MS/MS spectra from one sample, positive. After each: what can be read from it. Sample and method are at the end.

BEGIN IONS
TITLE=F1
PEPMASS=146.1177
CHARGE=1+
70.066 13 C4H8N+
72.081 4 C4H10N+
84.045 87 C4H6NO+
84.081 61 C5H10N+
84.960 4
85.089 38
86.096 9 C5H12N+
86.994 3
87.046 14
94.066 4
100.112 100 C6H14N+
101.018 4
101.114 5
103.019 3
115.025 3
130.088 3 C6H12NO2+
144.104 5
146.119 5 C7H16NO2+ precursor
END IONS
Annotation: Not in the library, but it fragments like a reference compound (CC(O)CNC(C)C(=O)O) offset by -1.9793 = +CH2 -O. Likely C7H15NO2, observed as [M+H]+. The link is tentative. RT = 0.3 min

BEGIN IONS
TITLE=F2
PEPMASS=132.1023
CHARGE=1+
69.069 10 C5H9+
84.082 15 C5H10N+
86.097 100 C5H12N+
95.059 7
117.071 6
121.077 9
END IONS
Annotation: C6H14NO2+; most likely C6H13NO2 as [M+H]+. No structure assigned. Estimated probability 0.99. RT = 0.4 min.
Candidates for C6H13NO2 [M+H]+, with the chance of each: Leucine, CC(C)CC(N)C(=O)O, p=33% | Isoleucine, CCC(C)C(N)C(=O)O, p=11% | Norleucine, CCCCC(N)C(=O)O, p=9% | something else, p=47%

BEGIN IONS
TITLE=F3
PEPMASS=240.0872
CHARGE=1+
84.081 28 C5H10N+
91.055 26 C7H7+
94.029 52 C5H4NO+
110.072 16
112.039 86 C5H6NO2+
119.050 26 C8H7O+
122.023 82 C6H4NO2+
123.045 37 C7H7O2+
123.080 23 C8H11O+
135.068 22
136.076 82 C8H10NO+
137.075 21
140.034 87 C6H6NO3+
149.111 16
150.055 22 C8H8NO2+
165.055 18 C9H9O3+
179.057 100
224.091 23
END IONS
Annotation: C11H14NO5+; most likely C11H13NO5 as [M+H]+. No structure assigned. Estimated probability 0.95. RT = 0.5 min

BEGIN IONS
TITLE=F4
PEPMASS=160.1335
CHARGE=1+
70.067 8 C4H8N+
84.081 40 C5H10N+
85.089 31
94.066 4 C6H8N+
98.057 9
99.055 5
99.103 6
105.073 5
114.128 100 C7H16N+
115.055 10
115.132 5
117.059 7
130.064 4
132.079 12
134.062 5
142.086 8
144.056 5
160.133 10 C8H18NO2+ precursor
END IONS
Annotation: Composition C8H18NO2+; not identified further. Estimated probability 1.00. RT = 0.5 min

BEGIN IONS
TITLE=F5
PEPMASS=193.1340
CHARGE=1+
79.056 2 C6H7+
84.081 4 C5H10N+
94.065 2 C6H8N+
95.061 2 C5H7N2+
107.049 4 C7H7O+
109.076 2 C6H9N2+
132.081 2 C9H10N+
135.045 5
135.092 24 C8H11N2+
136.099 8
137.105 2
147.094 2 C9H11N2+
149.108 12 C9H13N2+
150.092 2 C9H12NO+
175.123 13 C11H15N2+
176.127 2
177.140 2
193.134 100 C11H17N2O+ precursor
END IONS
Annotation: Ion formula probably C11H17N2O+. Estimated probability 0.85. RT = 0.6 min

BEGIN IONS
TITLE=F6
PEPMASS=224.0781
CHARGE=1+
106.066 4
110.035 5 C4H4N3O+
116.050 16
120.081 12
132.082 6
134.061 20
135.031 17 C5H3N4O+
136.038 5
144.044 21
149.107 5
153.041 14 C5H5N4O2+
161.046 14 C7H5N4O+
162.055 100
163.059 10
164.034 6
178.073 71 C7H8N5O+
179.058 6 C7H7N4O2+
179.117 6
END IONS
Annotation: C8H10N5O3+; most likely C8H9N5O3 as [M+H]+. No structure assigned. Estimated probability 0.94. RT = 0.6 min.
Candidates for C8H9N5O3 [M+H]+, with the chance of each: 2-[(6-oxo-1,7-dihydropurin-2-yl)amino]propanoic acid, CC(Nc1nc2nc[nH]c2c(=O)[nH]1)C(=O)O, p=47% | 2-(2-amino-6-oxo-1H-purin-7-yl)propanoic acid, CC(C(=O)O)n1cnc2nc(N)[nH]c(=O)c21, p=4% | something else, p=49%

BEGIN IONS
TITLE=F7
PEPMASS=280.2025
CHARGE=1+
84.082 10 C5H10N+
91.055 6 C7H7+
110.067 5
120.082 21 C8H10N+
130.087 6 C6H12NO2+
135.092 5 C8H11N2+
136.071 5
151.123 42 C9H15N2+
152.069 5
152.128 10
160.076 6
175.119 4
178.088 5 C10H12NO2+
219.187 20 C14H23N2+
235.181 100 C14H23N2O+
236.184 20
278.154 4
280.201 57 C15H26N3O2+ precursor
END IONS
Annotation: Composition C15H26N3O2+; not identified further. Class: Carboxylic acids and derivatives. Estimated probability 0.99. RT = 0.7 min

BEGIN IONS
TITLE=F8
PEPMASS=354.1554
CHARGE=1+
72.086 6
84.081 9 C5H10N+
110.060 8 C6H8NO+
115.090 6
140.067 10
147.062 6
151.038 8 C8H7O3+
164.071 6 C9H10NO2+
174.090 21 C11H12NO+
192.103 70 C11H14NO2+
193.106 14
205.110 13
215.139 8
224.077 7 C7H14NO7+
264.122 27 C14H18NO4+
293.171 6
294.133 10 C15H20NO5+
354.154 100 C17H24NO7+ precursor
END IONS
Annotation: Composition C17H24NO7+; not identified further. Estimated probability 0.99. RT = 1.3 min

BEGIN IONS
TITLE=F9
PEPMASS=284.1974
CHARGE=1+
122.085 37
134.084 21
147.093 24 C9H11N2+
148.101 26
161.107 20
175.087 19
175.122 21 C11H15N2+
177.138 56 C11H17N2+
189.140 91 C12H17N2+
203.082 25
203.156 33 C13H19N2+
206.166 20 C12H20N3+
218.165 20 C13H20N3+
230.165 35 C14H20N3+
231.151 100 C14H19N2O+
249.160 60 C14H21N2O2+
267.172 67 C14H23N2O3+
284.198 62 C14H26N3O3+ precursor
END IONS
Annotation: C14H26N3O3+; most likely C14H25N3O3 as [M+H]+. No structure assigned. Estimated probability 0.81. RT = 1.4 min

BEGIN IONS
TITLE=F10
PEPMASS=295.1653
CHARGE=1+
84.082 4 C5H10N+
86.098 6 C5H12N+
91.055 13 C7H7+
107.049 16 C7H7O+
119.049 16 C8H7O+
120.046 4 C7H6NO+
129.102 5 C6H13N2O+
130.087 3
136.076 100 C8H10NO+
137.078 6
147.112 3 C6H15N2O2+
149.060 3
161.107 3
201.125 3
206.118 21
248.159 2
278.174 9
279.181 3
END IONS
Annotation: C15H22N2O4, [M+H]+: H-Tyr-Ile-OH or an isomer (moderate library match). N(C(=O)C(N)Cc1ccc(O)cc1)C(C(=O)O)C(C)CC Ambiguous: H-Tyr-Leu-OH (CC(C)CC(NC(=O)C(N)Cc1ccc(O)cc1)C(=O)O) fits too. RT = 2.6 min

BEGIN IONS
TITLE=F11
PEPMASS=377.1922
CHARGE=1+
74.060 19 C3H8NO+
86.097 14 C5H12N+
99.045 23 C5H7O2+
100.077 12 C5H10NO+
110.071 13
116.069 10
117.054 50 C5H9O3+
120.080 11 C8H10N+
129.104 10 C6H13N2O+
130.051 15 C5H8NO3+
136.076 10 C8H10NO+
154.085 10 C8H12NO2+
188.093 20 C8H14NO4+
200.092 20 C9H14NO4+
202.109 23 C9H16NO4+
218.103 100 C9H16NO5+
219.109 9
359.183 13 C16H27N2O7+
END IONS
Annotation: C16H29N2O8+; most likely C16H28N2O8 as [M+H]+. No structure assigned. Estimated probability 0.91. RT = 2.8 min

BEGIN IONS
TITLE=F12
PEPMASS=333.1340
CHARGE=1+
86.097 9
123.044 100 C7H7O2+
124.048 8
127.087 8
128.107 8
137.059 24 C8H9O2+
149.060 33 C9H9O2+
161.060 40 C10H9O2+
163.076 9 C10H11O2+
173.060 12 C11H9O2+
175.075 23 C11H11O2+
187.075 16 C12H11O2+
233.150 9
264.077 12
268.073 14
269.079 7 C16H13O4+
282.089 10
297.112 16 C18H17O4+
END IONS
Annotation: Composition C18H21O6+; not identified further. Estimated probability 0.98. RT = 3.0 min

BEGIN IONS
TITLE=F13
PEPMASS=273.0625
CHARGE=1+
104.049 5 C7H6N+
148.040 8 C8H6NO2+
158.070 4 C9H8N3+
184.054 4
195.093 4
202.061 100 C10H8N3O2+
203.067 10
209.107 19
210.111 3
220.071 5
227.057 4
228.041 83 C11H6N3O3+
229.044 9
230.058 11 C11H8N3O3+
246.051 40 C11H8N3O4+
247.053 5
255.113 9
273.062 40 C12H9N4O4+ precursor
END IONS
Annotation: C12H9N4O4+; most likely C12H8N4O4 as [M+H]+. No structure assigned. Estimated probability 0.97. RT = 3.0 min.
Candidates for C12H8N4O4 [M+H]+, with the chance of each: 10-methyl-2,4-dioxobenzo[g]pteridine-7-carboxylic acid, Cn1c2nc(=O)[nH]c(=O)c-2nc2cc(C(=O)O)ccc21, p=25% | 7-methyl-2,4-dioxo-1H-benzo[g]pteridine-8-carboxylic acid, Cc1cc2nc3c(=O)[nH]c(=O)[nH]c3nc2cc1C(=O)O, p=18% | 8-methyl-2,4-dioxo-1H-benzo[g]pteridine-7-carboxylic acid, Cc1cc2nc3[nH]c(=O)[nH]c(=O)c3nc2cc1C(=O)O, p=11% | 4-(2,6-dioxo-3,5-dihydropurin-8-yl)benzoic acid, O=C1NC(=O)C2N=C(c3ccc(C(=O)O)cc3)N=C2N1, p=5% | something else, p=41%

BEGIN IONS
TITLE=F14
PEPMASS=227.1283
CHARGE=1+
79.054 24 C6H7+
91.055 53 C7H7+
93.070 33 C7H9+
105.070 47 C8H9+
107.049 34 C7H7O+
107.085 52 C8H11+
119.085 30 C9H11+
121.066 24 C8H9O+
121.101 41 C9H13+
123.080 17 C8H11O+
131.086 100 C10H11+
137.098 20 C9H13O+
145.102 38 C11H13+
149.097 96 C10H13O+
163.112 27 C11H15O+
167.105 19
181.075 27
199.086 16
END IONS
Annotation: Level 2: 12-hydroxyjasmonic acid | C12H18O4 | [M+H]+ | O=C(O)CC1CCC(=O)C1CC=CCCO. RT = 3.1 min

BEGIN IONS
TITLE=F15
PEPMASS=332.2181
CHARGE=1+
84.081 16 C5H10N+
86.097 65 C5H12N+
87.100 7
110.072 24 C5H8N3+
120.080 14 C8H10N+
121.066 8 C8H9O+
128.107 17 C7H14NO+
129.105 7
130.065 7 C9H8N+
131.083 6 C5H11N2O2+
137.060 6 C8H9O2+
159.092 7 C10H11N2+
162.053 7
172.096 6 C8H14NO3+
173.129 100 C8H17N2O2+
174.130 15
188.071 7
201.120 6
END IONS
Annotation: C15H30N3O5+; most likely C15H29N3O5 as [M+H]+. No structure assigned. Estimated probability 0.92. RT = 3.3 min.
Candidates for C15H29N3O5 [M+H]+, with the chance of each: Ser-Leu-Leu, CC(C)CC(NC(=O)C(CC(C)C)NC(=O)C(N)CO)C(=O)O, p=8% | Ser-Leu-Ile, CCC(C)C(NC(=O)C(CC(C)C)NC(=O)C(N)CO)C(=O)O, p=5% | Ser-Ile-Ile, CCC(C)C(NC(=O)C(NC(=O)C(N)CO)C(C)CC)C(=O)O, p=5% | Ser-Ile-Leu, CCC(C)C(NC(=O)C(N)CO)C(=O)NC(CC(C)C)C(=O)O, p=4% | something else, p=78%

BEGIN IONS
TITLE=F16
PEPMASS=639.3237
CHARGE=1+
116.071 37 C5H10NO2+
120.081 26 C8H10N+
218.103 23 C9H16NO5+
236.114 82 C9H18NO6+
263.139 100 C14H19N2O3+
265.155 33 C14H21N2O3+
279.135 22
293.150 24
295.166 42
313.177 49
323.161 30
331.187 34
341.171 29
349.198 50
359.182 17
377.192 30
440.218 17
470.229 17
END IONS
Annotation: C30H47N4O11+; most likely C30H46N4O11 as [M+H]+. No structure assigned. Class: Carboxylic acids and derivatives. Estimated probability 0.91. RT = 3.5 min.
Candidates for C30H46N4O11 [M+H]+, with the chance of each: CC(C)CC(NC(=O)C(NCC(=O)C(O)C(O)C(O)CO)C(C)O)C(=O)NC(Cc1ccccc1)C(=O)N1CCCC1C(=O)O (in silico), p=9% | CCC(C)C(NC(=O)C(NCC(=O)C(O)C(O)C(O)CO)C(C)O)C(=O)NC(Cc1ccccc1)C(=O)N1CCCC1C(=O)O (in silico), p=9% | something else, p=82%

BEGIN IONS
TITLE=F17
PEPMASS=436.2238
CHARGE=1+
86.097 11 C5H12N+
110.070 8 C5H8N3+
120.081 22 C8H10N+
145.027 9
146.036 13
204.103 9 C12H14NO2+
263.072 14 C17H11O3+
265.087 14 C17H13O3+
290.083 13 C18H12NO3+
291.066 37 C18H11O4+
292.073 7 C16H10N3O3+
320.129 8 C20H18NO3+
347.140 8 C21H19N2O3+
348.124 100 C21H18NO4+
349.126 26
419.199 41 C25H27N2O4+
420.198 16
436.222 41 C25H30N3O4+ precursor
END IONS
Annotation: C25H30N3O4+; most likely C25H29N3O4 as [M+H]+. No structure assigned. Estimated probability 0.95. RT = 3.6 min.
Candidates for C25H29N3O4 [M+H]+, with the chance of each: Cadabicine, O=C1C=Cc2ccc(O)c(c2)Oc2ccc(cc2)C=CC(=O)NCCCNCCCCN1, p=28% | O=C1C=Cc2ccc(cc2)Oc2cc(ccc2O)C=CC(=O)NCCCNCCCCN1 (in silico), p=8% | something else, p=64%

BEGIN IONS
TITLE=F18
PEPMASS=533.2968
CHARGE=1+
86.097 9 C5H12N+
112.076 27 C6H10NO+
116.071 38 C5H10NO2+
120.081 38 C8H10N+
130.087 18 C6H12NO2+
157.099 9 C7H13N2O2+
176.108 6 C11H14NO+
185.092 6 C8H13N2O3+
225.160 100 C12H21N2O2+
226.163 14
243.171 29 C12H23N2O3+
253.155 51 C13H21N2O3+
254.157 10
263.139 73 C14H19N2O3+
264.143 12
271.166 11 C13H23N2O4+
400.222 7 C22H30N3O4+
531.248 8
END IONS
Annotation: C27H41N4O7+; most likely C27H40N4O7 as [M+H]+. No structure assigned. Estimated probability 0.92. RT = 3.6 min

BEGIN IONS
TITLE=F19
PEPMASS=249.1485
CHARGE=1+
79.055 7 C6H7+
91.055 23 C7H7+
105.070 18 C8H9+
116.063 10
117.070 13 C9H9+
123.046 8 C7H7O2+
129.069 7 C10H9+
130.065 16
131.086 46 C10H11+
133.102 8 C10H13+
143.084 10 C11H11+
145.100 7 C11H13+
157.102 14 C12H13+
159.080 44 C11H11O+
177.091 100 C11H13O2+
178.095 7
185.132 12 C14H17+
213.127 7 C15H17O+
END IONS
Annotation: Composition C15H21O3+; not identified further. Estimated probability 1.00. RT = 3.6 min

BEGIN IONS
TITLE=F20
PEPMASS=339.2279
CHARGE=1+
110.072 2
123.044 4
130.064 9 C9H8N+
136.076 3
164.070 4 C9H10NO2+
177.138 4 C11H17N2+
178.141 3
182.080 2
259.219 3
275.212 15 C17H27N2O+
276.220 2
293.224 4
303.208 39 C18H27N2O2+
304.209 8
321.218 99 C18H29N2O3+
322.223 19
323.226 2
339.229 100 C18H31N2O4+ precursor
END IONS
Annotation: C18H31N2O4+; most likely C18H30N2O4 as [M+H]+. No structure assigned. Estimated probability 0.85. RT = 3.8 min

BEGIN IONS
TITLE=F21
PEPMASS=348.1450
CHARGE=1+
102.038 18
107.049 29 C7H7O+
132.047 40
133.101 18 C10H13+
142.086 100
143.090 17
149.075 73
159.058 26
219.116 29 C17H15+
221.096 28 C16H13O+
225.091 48 C15H13O2+
249.091 46 C17H13O2+
261.127 17
267.102 82 C17H15O3+
268.104 26
277.088 40 C18H13O3+
295.096 87 C18H15O4+
331.167 38
END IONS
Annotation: Composition C18H22NO6+; not identified further. Estimated probability 0.91. RT = 3.9 min

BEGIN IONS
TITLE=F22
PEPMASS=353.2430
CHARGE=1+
126.092 3
131.088 2
137.060 5 C8H9O2+
137.098 2
169.076 2
177.138 2
227.106 3
273.232 5 C18H29N2+
289.230 11 C18H29N2O+
307.236 4 C18H31N2O2+
308.070 3
317.223 27 C19H29N2O2+
318.225 5
335.233 82 C19H31N2O3+
336.236 19
337.240 2
351.213 2
353.243 100 C19H33N2O4+ precursor
END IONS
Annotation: C19H33N2O4+; most likely C19H32N2O4 as [M+H]+. No structure assigned. Class: Fatty Acyls. Estimated probability 0.93. RT = 4.0 min

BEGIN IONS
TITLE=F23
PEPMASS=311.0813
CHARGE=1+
92.050 26 C6H6N+
108.045 44 C6H6NO+
109.047 4
110.061 4 C6H8NO+
125.059 2 C7H9O2+
127.051 4 C5H7N2O2+
141.052 5
154.062 13 C6H8N3O2+
155.069 8
156.011 34 C6H6NO2S+
156.077 100 C6H10N3O2+
157.016 3
157.080 6
173.059 10
218.024 11 C6H8N3O4S+
230.079 3
245.104 11 C12H13N4O2+
311.081 13 C12H15N4O4S+ precursor
END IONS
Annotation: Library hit: Sulfadimethoxine; C12H14N4O4S; [M+H]+; COc1cc(NS(=O)(=O)c2ccc(N)cc2)nc(OC)n1. Alternative with the same formula: Sulfadoxine (COc1ncnc(NS(=O)(=O)c2ccc(N)cc2)c1OC). RT = 4.1 min

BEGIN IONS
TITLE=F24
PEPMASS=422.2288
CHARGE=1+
86.097 34 C5H12N+
98.061 13 C5H8NO+
107.087 11 C8H11+
110.071 12 C5H8N3+
116.071 76 C5H10NO2+
117.073 11
120.081 35 C8H10N+
128.108 22 C7H14NO+
143.081 12 C6H11N2O2+
145.101 11 C11H13+
147.116 11 C11H15+
171.118 11 C13H15+
185.131 13 C14H17+
211.144 27 C11H19N2O2+
229.155 100 C11H21N2O3+
230.159 17
295.139 10
353.249 16
END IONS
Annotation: C21H32N3O6+; most likely C21H31N3O6 as [M+H]+. No structure assigned. Estimated probability 0.93. RT = 4.1 min

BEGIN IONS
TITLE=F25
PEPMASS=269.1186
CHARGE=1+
79.055 6 C6H7+
103.054 8 C8H7+
105.072 6 C8H9+
107.050 5 C7H7O+
107.085 6 C8H11+
121.066 7 C8H9O+
123.080 6 C8H11O+
133.065 11 C9H9O+
147.080 10 C10H11O+
151.078 6
161.132 5
162.068 6
175.075 100 C11H11O2+
176.077 14
184.077 5
209.095 10 C15H13O+
267.119 7
269.118 12 C17H17O3+ precursor
END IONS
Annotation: Composition C17H17O3+; not identified further. Estimated probability 1.00. RT = 4.5 min.
Candidates for C17H18O4 [M+H-H2O]+, with the chance of each: Diphenolic acid, CC(CCC(=O)O)(c1ccc(O)cc1)c1ccc(O)cc1, p=30% | something else, p=70%

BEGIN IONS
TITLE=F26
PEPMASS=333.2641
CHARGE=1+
79.055 24 C6H7+
81.071 63 C6H9+
93.070 41 C7H9+
95.086 100 C7H11+
105.069 22 C8H9+
107.085 40 C8H11+
109.101 77 C8H13+
119.086 21 C9H11+
121.102 58 C9H13+
123.117 30 C9H15+
133.101 31 C10H13+
135.117 49 C10H15+
137.132 25 C10H17+
147.117 22 C11H15+
149.132 25 C11H17+
161.133 25 C12H17+
261.221 49 C18H29O+
279.232 61 C18H31O2+
END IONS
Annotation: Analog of 13,14-dihydro Prostaglandin F1-alpha (CCCCCC(O)CCC1C(O)CC(O)C1CCCCCCC(=O)O); mass difference -26.0157, -C2H2. Likely C18H36O5, observed as [M+H]+. Likely change: C2H2 fewer. Treat the relationship as a lead only. RT = 4.8 min

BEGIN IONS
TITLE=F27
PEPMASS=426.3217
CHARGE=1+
109.101 17 C8H13+
121.102 20 C9H13+
133.101 15 C10H13+
135.117 20 C10H15+
136.113 53
145.102 20 C11H13+
147.117 22 C11H15+
159.116 46 C12H15+
161.133 32 C12H17+
173.132 16 C13H17+
199.151 16
243.211 26
303.171 18
337.251 29 C24H33O+
355.263 100 C24H35O2+
356.266 35
360.254 33 C22H34NO3+
373.275 35 C24H37O3+
END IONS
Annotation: Composition C24H44NO5+; not identified further. Estimated probability 1.00. RT = 5.0 min

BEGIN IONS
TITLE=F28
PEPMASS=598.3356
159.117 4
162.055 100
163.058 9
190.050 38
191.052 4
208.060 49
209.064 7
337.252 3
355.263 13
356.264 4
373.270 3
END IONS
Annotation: Not annotated. RT = 5.7 min

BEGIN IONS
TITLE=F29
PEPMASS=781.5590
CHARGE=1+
145.101 4
215.179 3
245.154 3
293.248 3
309.257 61 C23H33+
310.261 15
319.242 3
327.269 3
337.252 21 C24H33O+
338.255 6
355.263 88 C24H35O2+
356.266 24
357.272 5
373.273 100 C24H37O3+
374.276 26
375.280 3
391.283 38 C24H39O4+
392.287 10
END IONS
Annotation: Composition C48H77O8+; not identified further. Class: Steroids and steroid derivatives. Estimated probability 1.00. RT = 5.8 min

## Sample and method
Species: Mus musculus
Mass spectrometer: maXis
Preparation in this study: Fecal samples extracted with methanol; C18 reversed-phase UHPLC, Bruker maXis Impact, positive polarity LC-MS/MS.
Sample metadata: method: C18 RP-UHPLC, positive mode, maXis Impact; material: feces; extract: methanol
Title: SEED Mouse Fecal
Tags: mouse, fecal, SEED
Repository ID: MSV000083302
